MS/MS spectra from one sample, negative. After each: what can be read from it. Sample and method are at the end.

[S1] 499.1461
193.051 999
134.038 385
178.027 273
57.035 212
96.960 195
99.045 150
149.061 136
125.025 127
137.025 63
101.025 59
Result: Likely formula C22H28O13 ([M-H]-, ion C22H27O13-). (p = 0.99). Energy setting: 27.5.
Peaks:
57.035: C3H5O-
99.045: C5H7O2-
101.025: C4H5O3-
125.025: C6H5O3-
134.038: C8H6O2-•
137.025: C7H5O3-
149.061: C9H9O2-
178.027: C9H6O4-•
193.051: C10H9O4-

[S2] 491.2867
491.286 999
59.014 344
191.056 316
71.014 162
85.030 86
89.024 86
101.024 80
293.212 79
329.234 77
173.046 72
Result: Likely formula C24H44O10 ([M-H]-, ion C24H43O10-). Likely class: Fatty Acyls. (p = 0.95). Energy setting: 27.5.
Peaks:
59.014: C2H3O2-
71.014: C3H3O2-
85.030: C4H5O2-
89.024: C3H5O3-
101.024: C4H5O3-
173.046: C7H9O5-
191.056: C7H11O6-
293.212: C18H29O3- (loss of C6H14O7)
329.234: C18H33O5- (loss of C6H10O5)
491.286: C24H43O10- precursor

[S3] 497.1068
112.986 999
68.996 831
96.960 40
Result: No annotation. Energy setting: 27.5.

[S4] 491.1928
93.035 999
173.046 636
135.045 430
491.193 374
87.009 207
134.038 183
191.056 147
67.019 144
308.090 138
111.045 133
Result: Likely formula C25H32O10 ([M-H]-, ion C25H31O10-). (p = 0.96). Energy setting: 27.5.
Peaks:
67.019: C4H3O-
87.009: C3H3O3-
93.035: C6H5O-
111.045: C6H7O2-
134.038: C8H6O2-•
135.045: C8H7O2-
173.046: C7H9O5-
191.056: C7H11O6-
308.090: C15H16O7-•
491.193: C25H31O10- precursor

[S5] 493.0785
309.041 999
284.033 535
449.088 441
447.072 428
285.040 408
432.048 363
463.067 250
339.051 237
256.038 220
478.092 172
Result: Tentative composition C25H17O11-. (p = 0.83). Energy setting: 27.5.
Peaks:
256.038: C14H8O5-•
284.033: C15H8O6-•
285.040: C15H9O6-
309.041: C17H9O6- (loss of C8H8O5)
339.051: C18H11O7- (loss of C7H6O4)
432.048: C23H12O9-•
447.072: C24H15O9- (loss of CH2O2)
449.088: C24H17O9- (loss of CO2)
463.067: C24H15O10- (loss of CH2O)

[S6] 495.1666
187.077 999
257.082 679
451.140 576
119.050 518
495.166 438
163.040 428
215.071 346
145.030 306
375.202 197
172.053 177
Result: Likely formula C27H28O9 ([M-H]-, ion C27H27O9-). (p = 0.71). Energy setting: 27.5.
Peaks:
119.050: C8H7O-
145.030: C9H5O2-
163.040: C9H7O3-
172.053: C11H8O2-•
187.077: C12H11O2-
215.071: C13H11O3-
257.082: C15H13O4-
451.140: C25H23O8- (loss of C2H4O)
495.166: C27H27O9- precursor

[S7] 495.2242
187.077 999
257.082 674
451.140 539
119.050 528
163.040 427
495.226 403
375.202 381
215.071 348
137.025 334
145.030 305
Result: Composition C25H35O10-; not identified further. (p = 0.95). Energy setting: 27.5.
Peaks:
119.050: C8H7O-
137.025: C7H5O3-
145.030: C9H5O2-
163.040: C9H7O3-
187.077: C12H11O2-
215.071: C13H11O3-
257.082: C15H13O4-
375.202: C18H31O8- (loss of C7H4O2)
495.226: C25H35O10- precursor

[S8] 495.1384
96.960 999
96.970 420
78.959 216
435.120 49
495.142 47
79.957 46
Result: Not annotated. Energy setting: 27.5.

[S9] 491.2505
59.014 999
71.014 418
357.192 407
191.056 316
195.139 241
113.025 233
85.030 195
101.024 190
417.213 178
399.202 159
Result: Composition C23H39O11-; not identified further. (p = 0.98). Energy setting: 27.5.
Peaks:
59.014: C2H3O2-
71.014: C3H3O2-
85.030: C4H5O2-
101.024: C4H5O3-
113.025: C5H5O3-
191.056: C7H11O6-
195.139: C12H19O2-
357.192: C18H29O7- (loss of C5H10O4)
399.202: C20H31O8- (loss of C3H8O3)

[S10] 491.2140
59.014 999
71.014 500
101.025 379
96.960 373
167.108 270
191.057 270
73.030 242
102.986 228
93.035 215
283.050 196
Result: Composition C22H35O12-; not identified further. (p = 1.00). Energy setting: 27.5.
Peaks:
59.014: C2H3O2-
71.014: C3H3O2-
73.030: C3H5O2-
93.035: C6H5O-
101.025: C4H5O3-
167.108: C10H15O2-
191.057: C7H11O6-

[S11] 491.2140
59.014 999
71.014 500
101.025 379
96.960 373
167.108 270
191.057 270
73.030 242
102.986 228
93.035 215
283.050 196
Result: Composition C22H35O12-; not identified further. (p = 1.00). Energy setting: 27.5.
Peaks:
59.014: C2H3O2-
71.014: C3H3O2-
73.030: C3H5O2-
93.035: C6H5O-
101.025: C4H5O3-
167.108: C10H15O2-
191.057: C7H11O6-

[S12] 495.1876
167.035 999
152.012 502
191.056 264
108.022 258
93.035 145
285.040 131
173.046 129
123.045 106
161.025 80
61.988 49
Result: Likely formula C24H32O11 ([M-H]-, ion C24H31O11-). (p = 0.93). Energy setting: 27.5.
Peaks:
93.035: C6H5O-
108.022: C6H4O2-•
123.045: C7H7O2-
152.012: C7H4O4-•
161.025: C9H5O3-
167.035: C8H7O4-
173.046: C7H9O5-
191.056: C7H11O6-

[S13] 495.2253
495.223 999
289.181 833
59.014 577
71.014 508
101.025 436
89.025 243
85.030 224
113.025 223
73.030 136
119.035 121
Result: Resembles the [M-H]- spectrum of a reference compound (CC(C)=CCc1cc(OC2OC(CO)C(O)C(O)C2O)cc(CC=C(C)C)c1C(O)C(=O)O, m/z 465.2130); the precursor differs by +CH2O. Formula C25H36O10, [M-H]-. The scaffold is a hypothesis. Energy setting: 27.5.
Peaks:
59.014: C2H3O2-
71.014: C3H3O2-
73.030: C3H5O2-
85.030: C4H5O2-
89.025: C3H5O3-
101.025: C4H5O3-
113.025: C5H5O3-
119.035: C4H7O4-
289.181: C18H25O3-
495.223: C25H35O10- precursor

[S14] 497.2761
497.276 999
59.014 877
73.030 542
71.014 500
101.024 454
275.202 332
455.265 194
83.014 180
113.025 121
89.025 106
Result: Composition C26H41O9-; not identified further. (p = 0.98). Energy setting: 27.5.
Peaks:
59.014: C2H3O2-
71.014: C3H3O2-
73.030: C3H5O2-
83.014: C4H3O2-
89.025: C3H5O3-
101.024: C4H5O3-
113.025: C5H5O3-
275.202: C18H27O2-
455.265: C24H39O8- (loss of C2H2O)
497.276: C26H41O9- precursor

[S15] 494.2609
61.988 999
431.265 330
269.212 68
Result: Not annotated. Energy setting: 27.5.

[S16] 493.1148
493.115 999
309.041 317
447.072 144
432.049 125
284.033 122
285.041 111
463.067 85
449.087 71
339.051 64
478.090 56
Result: Likely formula C26H22O10 ([M-H]-, ion C26H21O10-). (p = 0.98). Energy setting: 27.5.
Peaks:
284.033: C15H8O6-•
285.041: C15H9O6-
309.041: C17H9O6- (loss of C9H12O4)
339.051: C18H11O7- (loss of C8H10O3)
432.049: C23H12O9-•
447.072: C24H15O9- (loss of C2H6O)
463.067: C24H15O10- (loss of C2H6)
478.090: C25H18O10-•
493.115: C26H21O10- precursor
Possible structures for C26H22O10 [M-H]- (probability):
COc1cc(C2c3c(oc4cc(O)cc(O)c4c3=O)-c3cc(O)c(O)cc3C2CO)cc(OC)c1O (0.41)
COc1cc(C2c3cc(O)c(O)cc3-c3oc4cc(O)cc(O)c4c(=O)c3C2CO)cc(OC)c1O (in silico) (0.04)
not listed (0.55)

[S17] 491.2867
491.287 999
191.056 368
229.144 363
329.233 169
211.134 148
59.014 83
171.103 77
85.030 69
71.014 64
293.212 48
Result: Likely formula C24H44O10 ([M-H]-, ion C24H43O10-). Likely class: Fatty Acyls. (p = 0.95). Energy setting: 27.5.
Peaks:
59.014: C2H3O2-
71.014: C3H3O2-
85.030: C4H5O2-
171.103: C9H15O3-
191.056: C7H11O6-
211.134: C12H19O3-
229.144: C12H21O4-
293.212: C18H29O3- (loss of C6H14O7)
329.233: C18H33O5- (loss of C6H10O5)
491.287: C24H43O10- precursor
Possible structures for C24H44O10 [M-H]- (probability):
CCCCCC(O)C(C=CC(O)CCCCCCCC(=O)O)OC1OC(CO)C(O)C(O)C1O (in silico) (0.11)
not listed (0.89)

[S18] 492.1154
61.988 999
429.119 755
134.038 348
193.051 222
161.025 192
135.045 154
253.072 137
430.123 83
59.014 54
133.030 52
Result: Precursor ion composition C22H22NO12-; no structure assigned. Energy setting: 27.5.
Peaks:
59.014: C2H3O2-
133.030: C8H5O2-
134.038: C8H6O2-•
135.045: C8H7O2-
161.025: C9H5O3-
193.051: C10H9O4-
253.072: C12H13O6-

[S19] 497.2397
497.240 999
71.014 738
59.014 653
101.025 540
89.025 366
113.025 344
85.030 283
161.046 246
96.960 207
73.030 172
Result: Likely formula C25H38O10 ([M-H]-, ion C25H37O10-). (p = 0.94). Energy setting: 27.5.
Peaks:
59.014: C2H3O2-
71.014: C3H3O2-
73.030: C3H5O2-
85.030: C4H5O2-
89.025: C3H5O3-
101.025: C4H5O3-
113.025: C5H5O3-
161.046: C6H9O5-
497.240: C25H37O10- precursor

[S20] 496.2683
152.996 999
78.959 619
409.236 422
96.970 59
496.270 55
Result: C22H44NO9P, seen as [M-H]-: LPS 16:0. Branching and the place of the chain on the backbone are not determined. Class: lysophosphatidylserine. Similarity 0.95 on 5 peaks. Energy setting: 27.5.
Peaks:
78.959: O3P-
96.970: H2O4P-
152.996: C3H6O5P-
409.236: C19H38O7P- (loss of C3H5NO2)
496.270: C22H43NO9P- precursor

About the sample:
Species named by the depositors: Juncus setchuensis
Instrument: Q Exactive
Project: Reference metabolome of Juncus setchuensis, several tissues, redundant spectra removed
